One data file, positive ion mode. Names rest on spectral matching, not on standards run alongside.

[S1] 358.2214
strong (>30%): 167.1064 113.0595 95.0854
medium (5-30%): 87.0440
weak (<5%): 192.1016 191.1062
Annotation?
Composition C18H32NO6+; not identified further. Likely class: Carboxylic acids and derivatives. Observed at 294 s.
Peak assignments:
m/z 87.0440 C4H7O2+
m/z 95.0854 C7H11+
m/z 113.0595 C6H9O2+
m/z 167.1064 C10H15O2+ (C8H17NO4 lost)

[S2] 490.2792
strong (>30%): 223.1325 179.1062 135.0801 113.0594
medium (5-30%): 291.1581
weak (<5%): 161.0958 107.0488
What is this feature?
Ion C27H40NO7+, likely [M+NH4]+ of C27H36O7; structure open. Likely class: Benzene and substituted derivatives. Observed at 294 s.
Peak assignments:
m/z 113.0594 C6H9O2+
m/z 135.0801 C9H11O+
m/z 179.1062 C11H15O2+
m/z 223.1325 C13H19O3+
m/z 291.1581 C17H23O4+ (C10H17NO3 lost)

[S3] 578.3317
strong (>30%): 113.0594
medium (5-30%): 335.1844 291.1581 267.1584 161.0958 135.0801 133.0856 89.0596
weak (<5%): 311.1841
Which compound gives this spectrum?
Ion C31H48NO9+, likely [M+NH4]+ of C31H44O9; structure open. Likely class: Benzene and substituted derivatives. Observed at 294 s.
Possible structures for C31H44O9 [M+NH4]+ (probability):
C=C(C)C(=O)OCCOCCOc1ccc(C(C)(C)c2ccc(OCCOCCOCCOCCO)cc2)cc1 (in silico) (19%)
not listed (81%)
Peak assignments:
m/z 113.0594 C6H9O2+
m/z 135.0801 C9H11O+
m/z 161.0958 C11H13O+
m/z 267.1584 C15H23O4+
m/z 291.1581 C17H23O4+
m/z 335.1844 C19H27O5+

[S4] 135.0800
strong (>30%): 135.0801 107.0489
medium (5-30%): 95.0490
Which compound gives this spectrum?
Composition C9H11O+; not identified further. Likely class: Phenol ethers. Observed at 295 s.
Peak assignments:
m/z 95.0490 C6H7O+ (C3H4 lost)
m/z 107.0489 C7H7O+ (C2H4 lost)
m/z 135.0801 precursor

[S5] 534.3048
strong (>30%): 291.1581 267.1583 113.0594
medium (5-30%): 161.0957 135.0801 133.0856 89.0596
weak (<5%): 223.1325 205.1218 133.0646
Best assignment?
Ion C29H44NO8+, likely [M+NH4]+ of C29H40O8; structure open. Likely class: Benzene and substituted derivatives. Observed at 296 s.
Possible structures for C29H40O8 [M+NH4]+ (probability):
C=C(C)C(=O)OCCOCCOc1ccc(C(C)(C)c2ccc(OCCOCCOCCO)cc2)cc1 (in silico) (21%)
not listed (79%)
Peak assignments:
m/z 113.0594 C6H9O2+
m/z 135.0801 C9H11O+
m/z 161.0957 C11H13O+
m/z 223.1325 C13H19O3+
m/z 267.1583 C15H23O4+
m/z 291.1581 C17H23O4+

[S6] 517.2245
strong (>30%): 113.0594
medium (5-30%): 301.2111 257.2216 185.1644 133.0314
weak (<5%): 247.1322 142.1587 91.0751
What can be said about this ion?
Not annotated. Observed at 302 s.

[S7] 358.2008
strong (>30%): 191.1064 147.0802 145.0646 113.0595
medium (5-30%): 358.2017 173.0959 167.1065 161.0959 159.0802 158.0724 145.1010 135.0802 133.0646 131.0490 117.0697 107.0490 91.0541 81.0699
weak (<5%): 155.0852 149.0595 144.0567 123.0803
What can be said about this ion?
Ion C21H28NO4+, likely [M+NH4]+ of C21H24O4; structure open. Observed at 302 s.
Peak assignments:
m/z 81.0699 C6H9+
m/z 91.0541 C7H7+
m/z 107.0490 C7H7O+
m/z 113.0595 C6H9O2+
m/z 117.0697 C9H9+
m/z 123.0803 C8H11O+
m/z 131.0490 C9H7O+
m/z 133.0646 C9H9O+
m/z 135.0802 C9H11O+
m/z 145.0646 C10H9O+
m/z 145.1010 C11H13+
m/z 147.0802 C10H11O+
m/z 149.0595 C9H9O2+
m/z 155.0852 C12H11+
m/z 158.0724 C11H10O+•
m/z 159.0802 C11H11O+ (C10H17NO3 lost)
m/z 161.0959 C11H13O+ (C10H15NO3 lost)
m/z 167.1065 C10H15O2+ (C11H13NO2 lost)
m/z 173.0959 C12H13O+ (C9H15NO3 lost)
m/z 191.1064 C12H15O2+ (C9H13NO2 lost)
m/z 358.2017 precursor

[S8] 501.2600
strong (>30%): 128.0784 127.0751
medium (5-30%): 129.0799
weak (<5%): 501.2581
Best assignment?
Unknown. Observed at 308 s.

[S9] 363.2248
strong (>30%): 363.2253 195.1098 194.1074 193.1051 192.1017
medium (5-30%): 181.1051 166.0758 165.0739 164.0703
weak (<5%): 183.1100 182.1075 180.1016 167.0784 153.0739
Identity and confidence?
No confident match or formula. Observed at 309 s.

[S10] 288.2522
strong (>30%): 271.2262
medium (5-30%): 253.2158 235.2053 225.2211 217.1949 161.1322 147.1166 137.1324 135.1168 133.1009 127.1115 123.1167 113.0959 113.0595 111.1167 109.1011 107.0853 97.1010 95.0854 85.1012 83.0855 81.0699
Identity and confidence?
Composition C16H34NO3+; not identified further. Likely class: Fatty Acyls. Observed at 313 s.
Peak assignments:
m/z 81.0699 C6H9+
m/z 83.0855 C6H11+
m/z 85.1012 C6H13+
m/z 95.0854 C7H11+ (C9H23NO3 lost)
m/z 97.1010 C7H13+ (C9H21NO3 lost)
m/z 107.0853 C8H11+ (C8H23NO3 lost)
m/z 109.1011 C8H13+ (C8H21NO3 lost)
m/z 111.1167 C8H15+ (C8H19NO3 lost)
m/z 113.0595 C6H9O2+ (C10H25NO lost)
m/z 113.0959 C7H13O+ (C9H21NO2 lost)
m/z 123.1167 C9H15+ (C7H19NO3 lost)
m/z 127.1115 C8H15O+ (C8H19NO2 lost)
m/z 133.1009 C10H13+ (C6H21NO3 lost)
m/z 135.1168 C10H15+ (C6H19NO3 lost)
m/z 137.1324 C10H17+ (C6H17NO3 lost)
m/z 147.1166 C11H15+ (C5H19NO3 lost)
m/z 217.1949 C16H25+ (H9NO3 lost)
m/z 225.2211 C15H29O+ (CH5NO2 lost)
m/z 235.2053 C16H27O+ (2 H2O + NH3 lost)
m/z 253.2158 C16H29O2+ (H2O + NH3 lost)
m/z 271.2262 C16H31O3+ (NH3 lost)

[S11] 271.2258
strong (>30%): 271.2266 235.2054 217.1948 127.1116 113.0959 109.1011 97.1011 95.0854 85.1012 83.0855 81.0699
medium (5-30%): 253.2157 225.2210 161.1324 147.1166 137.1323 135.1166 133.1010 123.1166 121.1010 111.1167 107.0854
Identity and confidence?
Composition C16H31O3+; not identified further. Likely class: Fatty Acyls. Observed at 314 s.
Peak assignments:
m/z 81.0699 C6H9+ (C10H22O3 lost)
m/z 83.0855 C6H11+ (C10H20O3 lost)
m/z 85.1012 C6H13+ (C10H18O3 lost)
m/z 95.0854 C7H11+ (C9H20O3 lost)
m/z 97.1011 C7H13+ (C9H18O3 lost)
m/z 107.0854 C8H11+ (C8H20O3 lost)
m/z 109.1011 C8H13+ (C8H18O3 lost)
m/z 111.1167 C8H15+ (C8H16O3 lost)
m/z 113.0959 C7H13O+ (C9H18O2 lost)
m/z 121.1010 C9H13+ (C7H18O3 lost)
m/z 123.1166 C9H15+ (C7H16O3 lost)
m/z 127.1116 C8H15O+ (C8H16O2 lost)
m/z 133.1010 C10H13+ (C6H18O3 lost)
m/z 135.1166 C10H15+ (C6H16O3 lost)
m/z 137.1323 C10H17+ (C6H14O3 lost)
m/z 147.1166 C11H15+ (C5H16O3 lost)
m/z 217.1948 C16H25+ (3 H2O lost)
m/z 225.2210 C15H29O+ (CH2O2 lost)
m/z 235.2054 C16H27O+ (2 H2O lost)
m/z 253.2157 C16H29O2+ (H2O lost)
m/z 271.2266 precursor

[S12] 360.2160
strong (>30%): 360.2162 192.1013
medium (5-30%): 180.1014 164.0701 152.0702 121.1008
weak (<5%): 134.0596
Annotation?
Composition C21H30NO4+; not identified further. Observed at 314 s.
Peak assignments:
m/z 121.1008 C9H13+
m/z 152.0702 C8H10NO2+
m/z 164.0701 C9H10NO2+ (C12H20O2 lost)
m/z 180.1014 C10H14NO2+ (C11H16O2 lost)
m/z 192.1013 C11H14NO2+ (C10H16O2 lost)
m/z 360.2162 precursor

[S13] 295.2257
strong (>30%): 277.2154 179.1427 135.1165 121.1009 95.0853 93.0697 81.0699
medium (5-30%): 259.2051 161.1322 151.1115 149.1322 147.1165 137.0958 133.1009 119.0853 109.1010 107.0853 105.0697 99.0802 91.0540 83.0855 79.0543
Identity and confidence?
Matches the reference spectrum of FA 18:3;O: C18H30O3, ion [M+H]+. The places of the oxygens and of any double bond are not determined. Belongs to fatty acid. Observed at 315 s.
Peak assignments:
m/z 79.0543 C6H7+
m/z 81.0699 C6H9+
m/z 83.0855 C6H11+
m/z 91.0540 C7H7+
m/z 93.0697 C7H9+
m/z 95.0853 C7H11+
m/z 99.0802 C6H11O+ (C12H20O2 lost)
m/z 105.0697 C8H9+ (C10H22O3 lost)
m/z 107.0853 C8H11+ (C10H20O3 lost)
m/z 109.1010 C8H13+ (C10H18O3 lost)
m/z 119.0853 C9H11+ (C9H20O3 lost)
m/z 121.1009 C9H13+ (C9H18O3 lost)
m/z 133.1009 C10H13+ (C8H18O3 lost)
m/z 135.1165 C10H15+ (C8H16O3 lost)
m/z 137.0958 C9H13O+ (C9H18O2 lost)
m/z 147.1165 C11H15+ (C7H16O3 lost)
m/z 149.1322 C11H17+ (C7H14O3 lost)
m/z 151.1115 C10H15O+ (C8H16O2 lost)
m/z 161.1322 C12H17+ (C6H14O3 lost)
m/z 179.1427 C12H19O+ (C6H12O2 lost)
m/z 259.2051 C18H27O+ (2 H2O lost)
m/z 277.2154 C18H29O2+ (H2O lost)

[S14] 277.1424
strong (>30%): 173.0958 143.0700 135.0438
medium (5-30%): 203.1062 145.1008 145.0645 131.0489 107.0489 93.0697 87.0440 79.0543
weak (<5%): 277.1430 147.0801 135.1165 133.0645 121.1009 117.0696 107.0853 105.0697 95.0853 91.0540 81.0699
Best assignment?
Tentative composition C16H21O4+. Possibly formed in the source. Observed at 316 s.
Peak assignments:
m/z 79.0543 C6H7+ (C10H14O4 lost)
m/z 87.0440 C4H7O2+ (C12H14O2 lost)
m/z 93.0697 C7H9+ (C9H12O4 lost)
m/z 105.0697 C8H9+ (C8H12O4 lost)
m/z 107.0489 C7H7O+ (C9H14O3 lost)
m/z 107.0853 C8H11+ (C8H10O4 lost)
m/z 117.0696 C9H9+ (C7H12O4 lost)
m/z 121.1009 C9H13+ (C7H8O4 lost)
m/z 131.0489 C9H7O+ (C7H14O3 lost)
m/z 133.0645 C9H9O+ (C7H12O3 lost)
m/z 135.0438 C8H7O2+ (C8H14O2 lost)
m/z 135.1165 C10H15+ (C6H6O4 lost)
m/z 143.0700 C7H11O3+ (C9H10O lost)
m/z 145.0645 C10H9O+ (C6H12O3 lost)
m/z 145.1008 C11H13+ (C5H8O4 lost)
m/z 147.0801 C10H11O+ (C6H10O3 lost)
m/z 173.0958 C12H13O+ (C4H8O3 lost)
m/z 203.1062 C13H15O2+ (C3H6O2 lost)
m/z 277.1430 precursor

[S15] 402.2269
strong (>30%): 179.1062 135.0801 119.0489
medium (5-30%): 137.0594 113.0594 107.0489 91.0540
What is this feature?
Composition C23H32NO5+; not identified further. Likely class: Benzene and substituted derivatives. Observed at 318 s.
Peak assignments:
m/z 91.0540 C7H7+
m/z 107.0489 C7H7O+
m/z 113.0594 C6H9O2+
m/z 119.0489 C8H7O+
m/z 135.0801 C9H11O+
m/z 137.0594 C8H9O2+
m/z 179.1062 C11H15O2+

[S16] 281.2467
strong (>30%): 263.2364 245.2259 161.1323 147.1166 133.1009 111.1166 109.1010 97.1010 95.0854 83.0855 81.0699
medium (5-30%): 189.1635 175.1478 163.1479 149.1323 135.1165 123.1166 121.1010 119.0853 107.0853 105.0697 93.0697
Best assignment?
Composition C18H33O2+; not identified further. Likely class: Fatty Acyls. Observed at 319 s.
Peak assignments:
m/z 81.0699 C6H9+
m/z 83.0855 C6H11+ (C12H22O2 lost)
m/z 93.0697 C7H9+ (C11H24O2 lost)
m/z 95.0854 C7H11+ (C11H22O2 lost)
m/z 97.1010 C7H13+ (C11H20O2 lost)
m/z 105.0697 C8H9+ (C10H24O2 lost)
m/z 107.0853 C8H11+ (C10H22O2 lost)
m/z 109.1010 C8H13+ (C10H20O2 lost)
m/z 111.1166 C8H15+ (C10H18O2 lost)
m/z 119.0853 C9H11+ (C9H22O2 lost)
m/z 121.1010 C9H13+ (C9H20O2 lost)
m/z 123.1166 C9H15+ (C9H18O2 lost)
m/z 133.1009 C10H13+ (C8H20O2 lost)
m/z 135.1165 C10H15+ (C8H18O2 lost)
m/z 147.1166 C11H15+ (C7H18O2 lost)
m/z 149.1323 C11H17+ (C7H16O2 lost)
m/z 163.1479 C12H19+ (C6H14O2 lost)
m/z 245.2259 C18H29+ (2 H2O lost)
m/z 263.2364 C18H31O+ (H2O lost)

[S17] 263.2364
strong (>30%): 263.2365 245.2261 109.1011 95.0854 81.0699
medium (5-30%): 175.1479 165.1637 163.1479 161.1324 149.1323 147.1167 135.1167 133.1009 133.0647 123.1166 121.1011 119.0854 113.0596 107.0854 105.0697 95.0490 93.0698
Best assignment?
Composition C18H31O+; not identified further. Likely class: Fatty Acyls. Observed at 320 s.
Peak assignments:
m/z 81.0699 C6H9+ (C12H22O lost)
m/z 93.0698 C7H9+ (C11H22O lost)
m/z 95.0490 C6H7O+ (C12H24 lost)
m/z 95.0854 C7H11+ (C11H20O lost)
m/z 105.0697 C8H9+ (C10H22O lost)
m/z 107.0854 C8H11+ (C10H20O lost)
m/z 109.1011 C8H13+ (C10H18O lost)
m/z 119.0854 C9H11+ (C9H20O lost)
m/z 121.1011 C9H13+ (C9H18O lost)
m/z 123.1166 C9H15+ (C9H16O lost)
m/z 133.1009 C10H13+ (C8H18O lost)
m/z 135.1167 C10H15+ (C8H16O lost)
m/z 147.1167 C11H15+ (C7H16O lost)
m/z 149.1323 C11H17+ (C7H14O lost)
m/z 161.1324 C12H17+ (C6H14O lost)
m/z 163.1479 C12H19+ (C6H12O lost)
m/z 165.1637 C12H21+ (C6H10O lost)
m/z 175.1479 C13H19+ (C5H12O lost)
m/z 245.2261 C18H29+ (H2O lost)
m/z 263.2365 precursor

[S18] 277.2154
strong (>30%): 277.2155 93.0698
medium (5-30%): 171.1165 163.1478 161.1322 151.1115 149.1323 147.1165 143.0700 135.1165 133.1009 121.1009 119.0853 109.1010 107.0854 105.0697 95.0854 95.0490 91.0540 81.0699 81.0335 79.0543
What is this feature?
Composition C18H29O2+; not identified further. Observed at 323 s.
Peak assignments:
m/z 79.0543 C6H7+ (C12H22O2 lost)
m/z 81.0335 C5H5O+ (C13H24O lost)
m/z 81.0699 C6H9+ (C12H20O2 lost)
m/z 91.0540 C7H7+ (C11H22O2 lost)
m/z 93.0698 C7H9+ (C11H20O2 lost)
m/z 95.0490 C6H7O+ (C12H22O lost)
m/z 95.0854 C7H11+ (C11H18O2 lost)
m/z 105.0697 C8H9+ (C10H20O2 lost)
m/z 107.0854 C8H11+ (C10H18O2 lost)
m/z 109.1010 C8H13+ (C10H16O2 lost)
m/z 119.0853 C9H11+ (C9H18O2 lost)
m/z 121.1009 C9H13+ (C9H16O2 lost)
m/z 133.1009 C10H13+ (C8H16O2 lost)
m/z 135.1165 C10H15+ (C8H14O2 lost)
m/z 147.1165 C11H15+ (C7H14O2 lost)
m/z 149.1323 C11H17+ (C7H12O2 lost)
m/z 151.1115 C10H15O+ (C8H14O lost)
m/z 161.1322 C12H17+ (C6H12O2 lost)
m/z 163.1478 C12H19+ (C6H10O2 lost)
m/z 277.2155 precursor

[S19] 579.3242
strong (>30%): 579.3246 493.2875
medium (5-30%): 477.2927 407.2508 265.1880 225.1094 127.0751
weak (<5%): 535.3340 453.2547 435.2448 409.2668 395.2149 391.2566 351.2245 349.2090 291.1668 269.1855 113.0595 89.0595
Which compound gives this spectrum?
Not annotated. Observed at 326 s.

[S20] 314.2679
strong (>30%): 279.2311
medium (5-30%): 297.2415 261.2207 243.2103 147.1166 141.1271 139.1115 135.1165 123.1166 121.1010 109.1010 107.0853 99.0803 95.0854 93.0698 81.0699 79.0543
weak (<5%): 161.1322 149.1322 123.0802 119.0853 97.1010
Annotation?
Composition C18H36NO3+; not identified further. Observed at 328 s.
Peak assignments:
m/z 79.0543 C6H7+
m/z 81.0699 C6H9+
m/z 93.0698 C7H9+
m/z 95.0854 C7H11+
m/z 97.1010 C7H13+
m/z 99.0803 C6H11O+
m/z 107.0853 C8H11+
m/z 109.1010 C8H13+
m/z 119.0853 C9H11+ (C9H25NO3 lost)
m/z 121.1010 C9H13+ (C9H23NO3 lost)
m/z 123.0802 C8H11O+ (C10H25NO2 lost)
m/z 123.1166 C9H15+ (C9H21NO3 lost)
m/z 135.1165 C10H15+ (C8H21NO3 lost)
m/z 139.1115 C9H15O+ (C9H21NO2 lost)
m/z 141.1271 C9H17O+ (C9H19NO2 lost)
m/z 147.1166 C11H15+ (C7H21NO3 lost)
m/z 149.1322 C11H17+ (C7H19NO3 lost)
m/z 161.1322 C12H17+ (C6H19NO3 lost)
m/z 243.2103 C18H27+ (H9NO3 lost)
m/z 261.2207 C18H29O+ (2 H2O + NH3 lost)
m/z 279.2311 C18H31O2+ (H2O + NH3 lost)
m/z 297.2415 C18H33O3+ (NH3 lost)

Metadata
Species: Homo sapiens
Acquired on: Q Exactive
Preparation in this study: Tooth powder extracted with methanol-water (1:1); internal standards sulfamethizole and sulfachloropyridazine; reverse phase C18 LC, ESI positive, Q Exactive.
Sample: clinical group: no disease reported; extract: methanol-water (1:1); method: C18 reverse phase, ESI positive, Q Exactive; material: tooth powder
Data set: phase2 1000 teeth
Accession: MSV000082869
